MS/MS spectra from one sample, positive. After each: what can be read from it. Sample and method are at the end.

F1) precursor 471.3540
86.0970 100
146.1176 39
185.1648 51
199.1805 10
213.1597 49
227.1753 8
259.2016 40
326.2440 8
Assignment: C24H47N4O5+; most likely C24H46N4O5 as [M+H]+. No structure assigned. Likely class: Polypeptides. Confidence 0.95. Retention 6.8 min.
Fragment ions: 86.0970: C5H12N+ | 146.1176: C7H16NO2+ | 185.1648: C10H21N2O+ | 199.1805: C11H23N2O+ | 213.1597: C11H21N2O2+ | 227.1753: C12H23N2O2+ | 259.2016: C13H27N2O3+ | 326.2440: C17H32N3O3+ loss of C7H15NO2

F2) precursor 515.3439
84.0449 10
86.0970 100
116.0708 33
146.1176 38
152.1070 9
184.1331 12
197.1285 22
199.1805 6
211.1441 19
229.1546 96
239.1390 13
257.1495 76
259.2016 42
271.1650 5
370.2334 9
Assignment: C25H47N4O7+; most likely C25H46N4O7 as [M+H]+. No structure assigned. Likely class: Polypeptides. Confidence 0.98. Retention 6.8 min.
Fragment ions: 84.0449: C4H6NO+ | 86.0970: C5H12N+ | 116.0708: C5H10NO2+ | 146.1176: C7H16NO2+ | 152.1070: C9H14NO+ | 184.1331: C10H18NO2+ | 197.1285: C10H17N2O2+ | 199.1805: C11H23N2O+ | 211.1441: C11H19N2O2+ | 229.1546: C11H21N2O3+ | 239.1390: C12H19N2O3+ | 257.1495: C12H21N2O4+ | 259.2016: C13H27N2O3+ | 271.1650: C13H23N2O4+ | 370.2334: C18H32N3O5+ loss of C7H15NO2

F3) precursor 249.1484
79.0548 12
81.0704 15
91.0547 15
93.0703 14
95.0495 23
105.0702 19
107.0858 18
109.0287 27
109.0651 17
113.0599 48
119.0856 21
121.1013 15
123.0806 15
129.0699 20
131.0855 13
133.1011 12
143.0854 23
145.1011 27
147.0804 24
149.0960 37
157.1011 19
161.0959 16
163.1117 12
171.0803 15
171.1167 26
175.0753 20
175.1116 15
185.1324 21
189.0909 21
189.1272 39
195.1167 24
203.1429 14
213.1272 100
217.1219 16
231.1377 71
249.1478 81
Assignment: C15H21O3+; most likely C15H20O3 as [M+H]+. No structure assigned. Confidence 0.72. Retention 6.9 min.
Fragment ions: 79.0548: C6H7+ loss of C9H14O3 | 81.0704: C6H9+ loss of C9H12O3 | 91.0547: C7H7+ loss of C8H14O3 | 93.0703: C7H9+ loss of C8H12O3 | 95.0495: C6H7O+ loss of C9H14O2 | 105.0702: C8H9+ loss of C7H12O3 | 107.0858: C8H11+ loss of C7H10O3 | 109.0287: C6H5O2+ loss of C9H16O | 109.0651: C7H9O+ loss of C8H12O2 | 113.0599: C6H9O2+ loss of C9H12O | 119.0856: C9H11+ loss of C6H10O3 | 121.1013: C9H13+ loss of C6H8O3 | 123.0806: C8H11O+ loss of C7H10O2 | 129.0699: C10H9+ loss of C5H12O3 | 131.0855: C10H11+ loss of C5H10O3 | 133.1011: C10H13+ loss of C5H8O3 | 143.0854: C11H11+ loss of C4H10O3 | 145.1011: C11H13+ loss of C4H8O3 | 147.0804: C10H11O+ loss of C5H10O2 | 149.0960: C10H13O+ loss of C5H8O2 | 157.1011: C12H13+ loss of C3H8O3 | 161.0959: C11H13O+ loss of C4H8O2 | 163.1117: C11H15O+ loss of C4H6O2 | 171.0803: C12H11O+ loss of C3H10O2 | 171.1167: C13H15+ loss of C2H6O3 | 175.0753: C11H11O2+ loss of C4H10O | 175.1116: C12H15O+ loss of C3H6O2 | 185.1324: C14H17+ loss of CH2O2 + H2O | 189.0909: C12H13O2+ loss of C3H8O | 189.1272: C13H17O+ loss of C2H4O2 | 195.1167: C15H15+ loss of 3 H2O | 203.1429: C14H19O+ loss of CH2O2 | 213.1272: C15H17O+ loss of 2 H2O | 217.1219: C14H17O2+ loss of CH4O | 231.1377: C15H19O2+ loss of H2O | 249.1478: C15H21O3+ (precursor)

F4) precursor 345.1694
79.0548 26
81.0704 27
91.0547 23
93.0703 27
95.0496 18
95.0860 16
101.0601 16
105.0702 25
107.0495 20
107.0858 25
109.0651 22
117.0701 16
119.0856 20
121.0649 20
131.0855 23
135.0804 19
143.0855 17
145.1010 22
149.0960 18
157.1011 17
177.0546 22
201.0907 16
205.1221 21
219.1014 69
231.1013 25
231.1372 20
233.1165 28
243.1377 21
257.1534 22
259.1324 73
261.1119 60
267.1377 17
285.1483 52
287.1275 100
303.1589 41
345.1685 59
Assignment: The ion is C20H25O5+. Confidence 1.00. Retention 6.9 min.
Fragment ions: 79.0548: C6H7+ | 81.0704: C6H9+ | 91.0547: C7H7+ | 93.0703: C7H9+ | 95.0496: C6H7O+ | 95.0860: C7H11+ | 101.0601: C5H9O2+ | 105.0702: C8H9+ | 107.0495: C7H7O+ | 107.0858: C8H11+ | 109.0651: C7H9O+ | 117.0701: C9H9+ | 119.0856: C9H11+ | 121.0649: C8H9O+ | 131.0855: C10H11+ | 135.0804: C9H11O+ | 143.0855: C11H11+ | 145.1010: C11H13+ | 149.0960: C10H13O+ loss of C10H12O4 | 157.1011: C12H13+ loss of C8H12O5 | 177.0546: C10H9O3+ loss of C10H16O2 | 201.0907: C13H13O2+ loss of C7H12O3 | 205.1221: C13H17O2+ loss of C7H8O3 | 219.1014: C13H15O3+ loss of C7H10O2 | 231.1013: C14H15O3+ loss of C6H10O2 | 231.1372: C15H19O2+ loss of C5H6O3 | 233.1165: C14H17O3+ loss of C6H8O2 | 243.1377: C16H19O2+ loss of C4H6O3 | 257.1534: C17H21O2+ loss of C3H4O3 | 259.1324: C16H19O3+ loss of C4H6O2 | 261.1119: C15H17O4+ loss of C5H8O | 267.1377: C18H19O2+ loss of C2H6O3 | 285.1483: C18H21O3+ loss of C2H4O2 | 287.1275: C17H19O4+ loss of C3H6O | 303.1589: C18H23O4+ loss of C2H2O | 345.1685: C20H25O5+ (precursor)

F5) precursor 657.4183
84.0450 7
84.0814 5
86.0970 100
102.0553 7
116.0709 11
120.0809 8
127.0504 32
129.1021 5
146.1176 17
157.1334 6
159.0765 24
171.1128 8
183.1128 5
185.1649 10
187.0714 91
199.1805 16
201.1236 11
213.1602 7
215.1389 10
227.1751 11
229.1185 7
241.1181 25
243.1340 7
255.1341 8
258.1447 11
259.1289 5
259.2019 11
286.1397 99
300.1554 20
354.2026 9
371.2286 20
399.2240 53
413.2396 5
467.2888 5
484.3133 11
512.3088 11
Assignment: C31H57N6O9+; most likely C31H56N6O9 as [M+H]+. No structure assigned. Likely class: Polypeptides. Confidence 0.98. Retention 6.9 min.
Fragment ions: 84.0450: C4H6NO+ | 84.0814: C5H10N+ | 86.0970: C5H12N+ | 102.0553: C4H8NO2+ | 116.0709: C5H10NO2+ | 120.0809: C8H10N+ | 127.0504: C5H7N2O2+ | 129.1021: C6H13N2O+ | 146.1176: C7H16NO2+ | 157.1334: C8H17N2O+ | 159.0765: C6H11N2O3+ | 171.1128: C8H15N2O2+ | 183.1128: C9H15N2O2+ | 185.1649: C10H21N2O+ | 187.0714: C7H11N2O4+ | 199.1805: C11H23N2O+ | 201.1236: C9H17N2O3+ | 213.1602: C11H21N2O2+ | 215.1389: C10H19N2O3+ | 227.1751: C12H23N2O2+ | 229.1185: C10H17N2O4+ | 241.1181: C11H17N2O4+ | 243.1340: C11H19N2O4+ | 255.1341: C12H19N2O4+ | 258.1447: C11H20N3O4+ | 259.1289: C11H19N2O5+ | 259.2019: C13H27N2O3+ | 286.1397: C12H20N3O5+ | 300.1554: C13H22N3O5+ | 354.2026: C17H28N3O5+ | 399.2240: C18H31N4O6+ | 413.2396: C19H33N4O6+ | 484.3133: C23H42N5O6+ loss of C8H15NO3 | 512.3088: C24H42N5O7+ loss of C7H15NO2

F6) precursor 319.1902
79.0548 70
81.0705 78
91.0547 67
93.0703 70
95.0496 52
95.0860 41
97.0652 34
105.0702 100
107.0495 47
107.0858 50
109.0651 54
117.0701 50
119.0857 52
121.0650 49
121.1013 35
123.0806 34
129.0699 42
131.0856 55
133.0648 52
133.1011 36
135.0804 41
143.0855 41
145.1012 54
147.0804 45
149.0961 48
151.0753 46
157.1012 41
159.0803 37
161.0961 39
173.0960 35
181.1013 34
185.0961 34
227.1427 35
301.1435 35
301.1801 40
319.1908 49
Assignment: The ion is C19H27O4+. Confidence 1.00. Retention 7.0 min.
Fragment ions: 79.0548: C6H7+ | 81.0705: C6H9+ | 91.0547: C7H7+ | 93.0703: C7H9+ | 95.0496: C6H7O+ | 95.0860: C7H11+ | 97.0652: C6H9O+ | 105.0702: C8H9+ | 107.0495: C7H7O+ | 107.0858: C8H11+ | 109.0651: C7H9O+ | 117.0701: C9H9+ | 119.0857: C9H11+ | 121.0650: C8H9O+ loss of C11H18O3 | 121.1013: C9H13+ loss of C10H14O4 | 123.0806: C8H11O+ loss of C11H16O3 | 129.0699: C10H9+ loss of C9H18O4 | 131.0856: C10H11+ loss of C9H16O4 | 133.0648: C9H9O+ loss of C10H18O3 | 133.1011: C10H13+ loss of C9H14O4 | 135.0804: C9H11O+ loss of C10H16O3 | 143.0855: C11H11+ loss of C8H16O4 | 145.1012: C11H13+ loss of C8H14O4 | 147.0804: C10H11O+ loss of C9H16O3 | 149.0961: C10H13O+ loss of C9H14O3 | 151.0753: C9H11O2+ loss of C10H16O2 | 157.1012: C12H13+ loss of C7H14O4 | 159.0803: C11H11O+ loss of C8H16O3 | 161.0961: C11H13O+ loss of C8H14O3 | 173.0960: C12H13O+ loss of C7H14O3 | 185.0961: C13H13O+ loss of C6H14O3 | 227.1427: C16H19O+ loss of C3H8O3 | 301.1801: C19H25O3+ loss of H2O | 319.1908: C19H27O4+ (precursor)

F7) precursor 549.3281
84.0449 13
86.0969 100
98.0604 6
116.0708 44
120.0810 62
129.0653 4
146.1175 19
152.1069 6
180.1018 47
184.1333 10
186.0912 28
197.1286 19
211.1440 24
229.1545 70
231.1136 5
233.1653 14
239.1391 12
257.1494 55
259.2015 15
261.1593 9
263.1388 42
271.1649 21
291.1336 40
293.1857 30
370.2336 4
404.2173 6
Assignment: C28H45N4O7+; most likely C28H44N4O7 as [M+H]+. No structure assigned. Likely class: Polypeptides. Confidence 0.91. Retention 7.0 min.
Fragment ions: 84.0449: C4H6NO+ | 86.0969: C5H12N+ | 98.0604: C5H8NO+ | 116.0708: C5H10NO2+ | 120.0810: C8H10N+ | 129.0653: C5H9N2O2+ | 146.1175: C7H16NO2+ | 152.1069: C9H14NO+ | 180.1018: C10H14NO2+ | 184.1333: C10H18NO2+ | 186.0912: C12H12NO+ | 197.1286: C10H17N2O2+ | 211.1440: C11H19N2O2+ | 229.1545: C11H21N2O3+ | 231.1136: C13H15N2O2+ | 233.1653: C14H21N2O+ | 239.1391: C12H19N2O3+ | 257.1494: C12H21N2O4+ | 259.2015: C13H27N2O3+ | 261.1593: C15H21N2O2+ | 263.1388: C14H19N2O3+ | 271.1649: C13H23N2O4+ | 291.1336: C15H19N2O4+ | 293.1857: C16H25N2O3+ | 370.2336: C18H32N3O5+ loss of C10H13NO2 | 404.2173: C21H30N3O5+ loss of C7H15NO2

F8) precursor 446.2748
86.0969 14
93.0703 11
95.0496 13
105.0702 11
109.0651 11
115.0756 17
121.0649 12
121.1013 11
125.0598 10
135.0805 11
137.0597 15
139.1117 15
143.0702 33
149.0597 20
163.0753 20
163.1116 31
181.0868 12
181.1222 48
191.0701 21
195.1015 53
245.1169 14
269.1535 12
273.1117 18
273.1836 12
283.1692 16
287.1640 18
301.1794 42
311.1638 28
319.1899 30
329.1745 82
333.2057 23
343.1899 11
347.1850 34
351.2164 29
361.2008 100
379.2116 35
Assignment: C22H40NO8+; most likely C22H36O8 as [M+NH4]+. No structure assigned. Confidence 0.91. Retention 7.0 min.
Fragment ions: 93.0703: C7H9+ | 95.0496: C6H7O+ | 105.0702: C8H9+ | 109.0651: C7H9O+ | 115.0756: C6H11O2+ | 121.0649: C8H9O+ | 121.1013: C9H13+ | 125.0598: C7H9O2+ | 135.0805: C9H11O+ | 137.0597: C8H9O2+ | 139.1117: C9H15O+ | 143.0702: C7H11O3+ | 149.0597: C9H9O2+ | 163.0753: C10H11O2+ | 163.1116: C11H15O+ | 181.0868: C10H13O3+ | 181.1222: C11H17O2+ | 191.0701: C11H11O3+ | 195.1015: C11H15O3+ | 245.1169: C15H17O3+ | 283.1692: C19H23O2+ loss of C3H17NO6 | 301.1794: C19H25O3+ loss of C3H15NO5 | 319.1899: C19H27O4+ loss of C3H13NO4 | 329.1745: C20H25O4+ loss of C2H15NO4 | 333.2057: C20H29O4+ loss of C2H11NO4 | 343.1899: C21H27O4+ loss of CH13NO4 | 347.1850: C20H27O5+ loss of C2H13NO3 | 351.2164: C20H31O5+ loss of C2H9NO3 | 361.2008: C21H29O5+ loss of CH11NO3 | 379.2116: C21H31O6+ loss of CH9NO2

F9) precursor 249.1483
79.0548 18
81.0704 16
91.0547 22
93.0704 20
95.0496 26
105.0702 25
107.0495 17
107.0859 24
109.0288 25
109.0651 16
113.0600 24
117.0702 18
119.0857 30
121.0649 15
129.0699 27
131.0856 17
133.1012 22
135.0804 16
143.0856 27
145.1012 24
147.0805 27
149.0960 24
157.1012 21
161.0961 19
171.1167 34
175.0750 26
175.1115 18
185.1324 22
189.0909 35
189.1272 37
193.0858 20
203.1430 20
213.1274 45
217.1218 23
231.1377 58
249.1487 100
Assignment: C15H21O3+; most likely C15H20O3 as [M+H]+. No structure assigned. Likely class: Prenol lipids. Confidence 0.78. Retention 7.0 min.
Fragment ions: 79.0548: C6H7+ loss of C9H14O3 | 81.0704: C6H9+ loss of C9H12O3 | 91.0547: C7H7+ loss of C8H14O3 | 93.0704: C7H9+ loss of C8H12O3 | 95.0496: C6H7O+ loss of C9H14O2 | 105.0702: C8H9+ loss of C7H12O3 | 107.0495: C7H7O+ loss of C8H14O2 | 107.0859: C8H11+ loss of C7H10O3 | 109.0288: C6H5O2+ loss of C9H16O | 109.0651: C7H9O+ loss of C8H12O2 | 113.0600: C6H9O2+ loss of C9H12O | 117.0702: C9H9+ loss of C6H12O3 | 119.0857: C9H11+ loss of C6H10O3 | 121.0649: C8H9O+ loss of C7H12O2 | 129.0699: C10H9+ loss of C5H12O3 | 131.0856: C10H11+ loss of C5H10O3 | 133.1012: C10H13+ loss of C5H8O3 | 135.0804: C9H11O+ loss of C6H10O2 | 143.0856: C11H11+ loss of C4H10O3 | 145.1012: C11H13+ loss of C4H8O3 | 147.0805: C10H11O+ loss of C5H10O2 | 149.0960: C10H13O+ loss of C5H8O2 | 157.1012: C12H13+ loss of C3H8O3 | 161.0961: C11H13O+ loss of C4H8O2 | 171.1167: C13H15+ loss of C2H6O3 | 175.0750: C11H11O2+ loss of C4H10O | 175.1115: C12H15O+ loss of C3H6O2 | 185.1324: C14H17+ loss of CH2O2 + H2O | 189.0909: C12H13O2+ loss of C3H8O | 189.1272: C13H17O+ loss of C2H4O2 | 193.0858: C11H13O3+ loss of C4H8 | 203.1430: C14H19O+ loss of CH2O2 | 213.1274: C15H17O+ loss of 2 H2O | 217.1218: C14H17O2+ loss of CH4O | 231.1377: C15H19O2+ loss of H2O | 249.1487: C15H21O3+ (precursor)

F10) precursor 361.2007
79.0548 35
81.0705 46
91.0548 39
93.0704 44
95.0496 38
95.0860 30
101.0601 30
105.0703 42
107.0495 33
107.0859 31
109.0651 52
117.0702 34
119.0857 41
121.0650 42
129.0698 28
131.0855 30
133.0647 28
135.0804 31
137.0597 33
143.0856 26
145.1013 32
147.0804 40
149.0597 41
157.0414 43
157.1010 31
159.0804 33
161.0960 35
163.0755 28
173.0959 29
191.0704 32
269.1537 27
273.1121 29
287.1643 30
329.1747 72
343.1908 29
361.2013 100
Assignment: The ion is C21H29O5+. Confidence 1.00. Retention 7.0 min.
Fragment ions: 79.0548: C6H7+ | 81.0705: C6H9+ | 91.0548: C7H7+ | 93.0704: C7H9+ | 95.0496: C6H7O+ | 95.0860: C7H11+ | 101.0601: C5H9O2+ | 105.0703: C8H9+ | 107.0495: C7H7O+ | 107.0859: C8H11+ | 109.0651: C7H9O+ | 117.0702: C9H9+ | 119.0857: C9H11+ | 121.0650: C8H9O+ | 129.0698: C10H9+ | 131.0855: C10H11+ | 133.0647: C9H9O+ | 135.0804: C9H11O+ | 137.0597: C8H9O2+ | 143.0856: C11H11+ | 145.1013: C11H13+ | 147.0804: C10H11O+ | 149.0597: C9H9O2+ | 157.1010: C12H13+ | 159.0804: C11H11O+ | 161.0960: C11H13O+ | 163.0755: C10H11O2+ loss of C11H18O3 | 173.0959: C12H13O+ loss of C9H16O4 | 191.0704: C11H11O3+ loss of C10H18O2 | 269.1537: C18H21O2+ loss of C3H8O3 | 273.1121: C16H17O4+ loss of C5H12O | 287.1643: C18H23O3+ loss of C3H6O2 | 329.1747: C20H25O4+ loss of CH4O | 343.1908: C21H27O4+ loss of H2O | 361.2013: C21H29O5+ (precursor)

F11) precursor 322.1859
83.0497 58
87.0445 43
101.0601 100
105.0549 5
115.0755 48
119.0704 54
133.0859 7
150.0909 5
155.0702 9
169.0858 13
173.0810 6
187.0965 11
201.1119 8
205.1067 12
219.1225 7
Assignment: C14H28NO7+; most likely C14H24O7 as [M+NH4]+. No structure assigned. Likely class: Carboxylic acids and derivatives. Confidence 0.97. Retention 7.0 min.
Possible structures for C14H24O7 [M+NH4]+ (probability): COC(=O)CC(C)OC(=O)CC(C)OC(=O)CC(C)OC 14% | CCC(CC(=O)OC(C)CC(=O)OC)OC(=O)CC(C)O (in silico) 3% | not listed 83%
Fragment ions: 83.0497: C5H7O+ | 87.0445: C4H7O2+ | 101.0601: C5H9O2+ | 105.0549: C4H9O3+ | 115.0755: C6H11O2+ | 119.0704: C5H11O3+ | 133.0859: C6H13O3+ loss of C8H15NO4 | 150.0909: C9H12NO+ loss of C5H16O6 | 155.0702: C8H11O3+ loss of C6H17NO4 | 169.0858: C9H13O3+ loss of C5H15NO4 | 173.0810: C8H13O4+ loss of C6H15NO3 | 187.0965: C9H15O4+ loss of C5H13NO3 | 201.1119: C10H17O4+ loss of C4H11NO3 | 205.1067: C9H17O5+ loss of C5H11NO2 | 219.1225: C10H19O5+ loss of C4H9NO2

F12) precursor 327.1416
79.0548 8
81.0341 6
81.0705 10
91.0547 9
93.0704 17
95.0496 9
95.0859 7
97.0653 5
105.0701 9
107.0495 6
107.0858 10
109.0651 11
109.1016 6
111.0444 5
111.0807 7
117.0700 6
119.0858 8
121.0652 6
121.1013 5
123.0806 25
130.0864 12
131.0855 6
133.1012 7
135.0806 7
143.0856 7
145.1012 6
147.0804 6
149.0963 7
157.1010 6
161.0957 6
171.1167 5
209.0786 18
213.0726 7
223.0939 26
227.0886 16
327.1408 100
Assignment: C14H24NaO7+; most likely C14H24O7 as [M+Na]+. No structure assigned. This ion alone may not settle the call. Confidence 0.91. Retention 7.0 min.
Fragment ions: 79.0548: C6H7+ | 81.0341: C5H5O+ | 81.0705: C6H9+ | 91.0547: C7H7+ | 93.0704: C7H9+ | 95.0496: C6H7O+ | 95.0859: C7H11+ | 97.0653: C6H9O+ | 105.0701: C8H9+ | 107.0495: C7H7O+ | 107.0858: C8H11+ | 109.0651: C7H9O+ | 109.1016: C8H13+ | 111.0444: C6H7O2+ | 111.0807: C7H11O+ | 117.0700: C9H9+ | 119.0858: C9H11+ | 121.0652: C8H9O+ | 121.1013: C9H13+ | 123.0806: C8H11O+ | 131.0855: C10H11+ loss of C4H13NaO7 | 133.1012: C10H13+ loss of C4H11NaO7 | 135.0806: C9H11O+ loss of C5H13NaO6 | 143.0856: C11H11+ loss of C3H13NaO7 | 145.1012: C11H13+ loss of C3H11NaO7 | 147.0804: C10H11O+ loss of C4H13NaO6 | 149.0963: C10H13O+ loss of C4H11NaO6 | 157.1010: C12H13+ loss of C2H11NaO7 | 161.0957: C11H13O+ loss of C3H11NaO6 | 171.1167: C13H15+ loss of CH9NaO7 | 209.0786: C9H14NaO4+ loss of C5H10O3 | 213.0726: C8H14NaO5+ loss of C6H10O2 | 223.0939: C10H16NaO4+ loss of C4H8O3 | 227.0886: C9H16NaO5+ loss of C5H8O2 | 327.1408: C14H24NaO7+ (precursor)

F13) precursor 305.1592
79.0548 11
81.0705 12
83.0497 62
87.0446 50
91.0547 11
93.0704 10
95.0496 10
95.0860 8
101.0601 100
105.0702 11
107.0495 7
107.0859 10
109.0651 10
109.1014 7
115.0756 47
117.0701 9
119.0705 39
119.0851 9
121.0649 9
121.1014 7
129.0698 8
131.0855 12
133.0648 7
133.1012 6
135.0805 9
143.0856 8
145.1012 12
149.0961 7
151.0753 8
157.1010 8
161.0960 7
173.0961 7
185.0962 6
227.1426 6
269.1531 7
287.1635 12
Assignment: C14H25O7+; most likely C14H24O7 as [M+H]+. No structure assigned. Confidence 0.95. Retention 7.0 min.
Fragment ions: 79.0548: C6H7+ | 81.0705: C6H9+ | 83.0497: C5H7O+ | 87.0446: C4H7O2+ | 91.0547: C7H7+ | 93.0704: C7H9+ | 95.0496: C6H7O+ | 95.0860: C7H11+ | 101.0601: C5H9O2+ | 105.0702: C8H9+ | 107.0495: C7H7O+ loss of C7H18O6 | 107.0859: C8H11+ loss of C6H14O7 | 109.0651: C7H9O+ loss of C7H16O6 | 109.1014: C8H13+ loss of C6H12O7 | 115.0756: C6H11O2+ loss of C8H14O5 | 117.0701: C9H9+ loss of C5H16O7 | 119.0705: C5H11O3+ loss of C9H14O4 | 119.0851: C9H11+ loss of C5H14O7 | 121.0649: C8H9O+ loss of C6H16O6 | 121.1014: C9H13+ loss of C5H12O7 | 129.0698: C10H9+ loss of C4H16O7 | 131.0855: C10H11+ loss of C4H14O7 | 133.0648: C9H9O+ loss of C5H16O6 | 133.1012: C10H13+ loss of C4H12O7 | 135.0805: C9H11O+ loss of C5H14O6 | 143.0856: C11H11+ loss of C3H14O7 | 145.1012: C11H13+ loss of C3H12O7 | 149.0961: C10H13O+ loss of C4H12O6 | 151.0753: C9H11O2+ loss of C5H14O5 | 157.1010: C12H13+ loss of C2H12O7 | 161.0960: C11H13O+ loss of C3H12O6 | 173.0961: C12H13O+ loss of C2H12O6 | 185.0962: C13H13O+ loss of CH12O6

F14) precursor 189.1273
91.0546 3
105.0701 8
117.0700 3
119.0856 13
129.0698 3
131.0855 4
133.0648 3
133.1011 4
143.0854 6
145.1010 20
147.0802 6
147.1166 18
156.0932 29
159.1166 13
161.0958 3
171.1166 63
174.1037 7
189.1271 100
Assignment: The ion is C13H17O+. Confidence 1.00. Retention 7.0 min.
Fragment ions: 91.0546: C7H7+ loss of C6H10O | 105.0701: C8H9+ loss of C5H8O | 117.0700: C9H9+ loss of C4H8O | 119.0856: C9H11+ loss of C4H6O | 129.0698: C10H9+ loss of C3H8O | 131.0855: C10H11+ loss of C3H6O | 133.0648: C9H9O+ loss of C4H8 | 133.1011: C10H13+ loss of C3H4O | 143.0854: C11H11+ loss of C2H6O | 145.1010: C11H13+ loss of C2H4O | 147.0802: C10H11O+ loss of C3H6 | 147.1166: C11H15+ loss of C2H2O | 156.0932: C12H12+• | 159.1166: C12H15+ loss of CH2O | 161.0958: C11H13O+ loss of C2H4 | 171.1166: C13H15+ loss of H2O | 174.1037: C12H14O+• | 189.1271: C13H17O+ (precursor)

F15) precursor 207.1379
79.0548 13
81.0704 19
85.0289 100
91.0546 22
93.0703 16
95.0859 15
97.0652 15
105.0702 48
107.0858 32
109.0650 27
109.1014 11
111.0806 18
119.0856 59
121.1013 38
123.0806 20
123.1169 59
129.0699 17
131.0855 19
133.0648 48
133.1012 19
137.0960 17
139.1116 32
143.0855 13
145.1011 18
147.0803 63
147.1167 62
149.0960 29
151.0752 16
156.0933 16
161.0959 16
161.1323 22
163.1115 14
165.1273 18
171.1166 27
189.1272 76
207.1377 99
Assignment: The ion is C13H19O2+. Possibly formed in the source. Confidence 1.00. Retention 7.1 min.
Fragment ions: 79.0548: C6H7+ loss of C7H12O2 | 81.0704: C6H9+ loss of C7H10O2 | 85.0289: C4H5O2+ loss of C9H14 | 91.0546: C7H7+ loss of C6H12O2 | 93.0703: C7H9+ loss of C6H10O2 | 95.0859: C7H11+ loss of C6H8O2 | 97.0652: C6H9O+ loss of C7H10O | 105.0702: C8H9+ loss of C5H10O2 | 107.0858: C8H11+ loss of C5H8O2 | 109.0650: C7H9O+ loss of C6H10O | 109.1014: C8H13+ loss of C5H6O2 | 111.0806: C7H11O+ loss of C6H8O | 119.0856: C9H11+ loss of C4H8O2 | 121.1013: C9H13+ loss of C4H6O2 | 123.0806: C8H11O+ loss of C5H8O | 123.1169: C9H15+ loss of C4H4O2 | 129.0699: C10H9+ loss of C3H10O2 | 131.0855: C10H11+ loss of C3H8O2 | 133.0648: C9H9O+ loss of C4H10O | 133.1012: C10H13+ loss of C3H6O2 | 137.0960: C9H13O+ loss of C4H6O | 139.1116: C9H15O+ loss of C4H4O | 143.0855: C11H11+ loss of C2H8O2 | 145.1011: C11H13+ loss of C2H6O2 | 147.0803: C10H11O+ loss of C3H8O | 147.1167: C11H15+ loss of C2H4O2 | 149.0960: C10H13O+ loss of C3H6O | 151.0752: C9H11O2+ loss of C4H8 | 156.0933: C12H12+• | 161.0959: C11H13O+ loss of C2H6O | 161.1323: C12H17+ loss of CH2O2 | 163.1115: C11H15O+ loss of C2H4O | 165.1273: C11H17O+ loss of C2H2O | 171.1166: C13H15+ loss of 2 H2O | 189.1272: C13H17O+ loss of H2O | 207.1377: C13H19O2+ (precursor)

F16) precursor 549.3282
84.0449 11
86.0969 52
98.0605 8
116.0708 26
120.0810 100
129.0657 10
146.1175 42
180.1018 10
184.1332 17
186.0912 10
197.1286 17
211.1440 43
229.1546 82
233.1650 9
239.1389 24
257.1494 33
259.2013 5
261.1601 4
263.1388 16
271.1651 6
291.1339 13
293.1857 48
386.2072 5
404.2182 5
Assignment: C28H45N4O7+; most likely C28H44N4O7 as [M+H]+. No structure assigned. Likely class: Polypeptides. Confidence 0.91. Retention 7.1 min.
Fragment ions: 84.0449: C4H6NO+ | 86.0969: C5H12N+ | 98.0605: C5H8NO+ | 116.0708: C5H10NO2+ | 120.0810: C8H10N+ | 129.0657: C5H9N2O2+ | 146.1175: C7H16NO2+ | 180.1018: C10H14NO2+ | 184.1332: C10H18NO2+ | 186.0912: C12H12NO+ | 197.1286: C10H17N2O2+ | 211.1440: C11H19N2O2+ | 229.1546: C11H21N2O3+ | 233.1650: C14H21N2O+ | 239.1389: C12H19N2O3+ | 257.1494: C12H21N2O4+ | 259.2013: C13H27N2O3+ | 261.1601: C15H21N2O2+ | 263.1388: C14H19N2O3+ | 271.1651: C13H23N2O4+ | 291.1339: C15H19N2O4+ | 293.1857: C16H25N2O3+ | 386.2072: C21H28N3O4+ loss of C7H17NO3 | 404.2182: C21H30N3O5+ loss of C7H15NO2

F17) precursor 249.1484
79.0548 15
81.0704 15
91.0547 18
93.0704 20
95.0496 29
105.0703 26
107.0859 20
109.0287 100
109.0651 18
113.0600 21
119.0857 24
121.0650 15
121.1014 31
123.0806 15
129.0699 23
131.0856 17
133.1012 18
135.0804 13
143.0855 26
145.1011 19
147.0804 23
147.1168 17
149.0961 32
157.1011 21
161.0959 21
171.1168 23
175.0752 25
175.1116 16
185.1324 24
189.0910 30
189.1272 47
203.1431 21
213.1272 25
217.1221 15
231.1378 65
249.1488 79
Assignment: C15H21O3+; most likely C15H20O3 as [M+H]+. No structure assigned. Confidence 0.81. Retention 7.1 min.
Fragment ions: 79.0548: C6H7+ loss of C9H14O3 | 81.0704: C6H9+ loss of C9H12O3 | 91.0547: C7H7+ loss of C8H14O3 | 93.0704: C7H9+ loss of C8H12O3 | 95.0496: C6H7O+ loss of C9H14O2 | 105.0703: C8H9+ loss of C7H12O3 | 107.0859: C8H11+ loss of C7H10O3 | 109.0287: C6H5O2+ loss of C9H16O | 109.0651: C7H9O+ loss of C8H12O2 | 113.0600: C6H9O2+ loss of C9H12O | 119.0857: C9H11+ loss of C6H10O3 | 121.0650: C8H9O+ loss of C7H12O2 | 121.1014: C9H13+ loss of C6H8O3 | 123.0806: C8H11O+ loss of C7H10O2 | 129.0699: C10H9+ loss of C5H12O3 | 131.0856: C10H11+ loss of C5H10O3 | 133.1012: C10H13+ loss of C5H8O3 | 135.0804: C9H11O+ loss of C6H10O2 | 143.0855: C11H11+ loss of C4H10O3 | 145.1011: C11H13+ loss of C4H8O3 | 147.0804: C10H11O+ loss of C5H10O2 | 147.1168: C11H15+ loss of C4H6O3 | 149.0961: C10H13O+ loss of C5H8O2 | 157.1011: C12H13+ loss of C3H8O3 | 161.0959: C11H13O+ loss of C4H8O2 | 171.1168: C13H15+ loss of C2H6O3 | 175.0752: C11H11O2+ loss of C4H10O | 175.1116: C12H15O+ loss of C3H6O2 | 185.1324: C14H17+ loss of CH2O2 + H2O | 189.0910: C12H13O2+ loss of C3H8O | 189.1272: C13H17O+ loss of C2H4O2 | 203.1431: C14H19O+ loss of CH2O2 | 213.1272: C15H17O+ loss of 2 H2O | 217.1221: C14H17O2+ loss of CH4O | 231.1378: C15H19O2+ loss of H2O | 249.1488: C15H21O3+ (precursor)

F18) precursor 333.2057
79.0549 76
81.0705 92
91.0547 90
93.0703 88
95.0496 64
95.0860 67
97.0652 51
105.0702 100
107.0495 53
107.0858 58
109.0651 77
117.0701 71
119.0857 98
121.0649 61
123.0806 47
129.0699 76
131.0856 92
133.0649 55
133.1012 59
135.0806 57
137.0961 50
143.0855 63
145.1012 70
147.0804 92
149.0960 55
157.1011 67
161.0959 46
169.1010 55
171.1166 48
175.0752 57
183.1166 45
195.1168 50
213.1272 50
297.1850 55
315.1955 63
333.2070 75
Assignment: The ion is C20H29O4+. Confidence 1.00. Retention 7.1 min.
Fragment ions: 79.0549: C6H7+ | 81.0705: C6H9+ | 91.0547: C7H7+ | 93.0703: C7H9+ | 95.0496: C6H7O+ | 95.0860: C7H11+ | 97.0652: C6H9O+ | 105.0702: C8H9+ | 107.0495: C7H7O+ | 107.0858: C8H11+ | 109.0651: C7H9O+ | 117.0701: C9H9+ | 119.0857: C9H11+ | 121.0649: C8H9O+ | 123.0806: C8H11O+ | 129.0699: C10H9+ | 131.0856: C10H11+ | 133.0649: C9H9O+ | 133.1012: C10H13+ | 135.0806: C9H11O+ loss of C11H18O3 | 137.0961: C9H13O+ loss of C11H16O3 | 143.0855: C11H11+ loss of C9H18O4 | 145.1012: C11H13+ loss of C9H16O4 | 147.0804: C10H11O+ loss of C10H18O3 | 149.0960: C10H13O+ loss of C10H16O3 | 157.1011: C12H13+ loss of C8H16O4 | 161.0959: C11H13O+ loss of C9H16O3 | 169.1010: C13H13+ loss of C7H16O4 | 171.1166: C13H15+ loss of C7H14O4 | 175.0752: C11H11O2+ loss of C9H18O2 | 183.1166: C14H15+ loss of C6H14O4 | 213.1272: C15H17O+ loss of C5H12O3 | 297.1850: C20H25O2+ loss of 2 H2O | 315.1955: C20H27O3+ loss of H2O | 333.2070: C20H29O4+ (precursor)

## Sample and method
Source given for the study: environmental samples
Mass spectrometer: Q Exactive
Material: seawater dissolved organic matter
Method: IODA acquisition, positive mode
Study: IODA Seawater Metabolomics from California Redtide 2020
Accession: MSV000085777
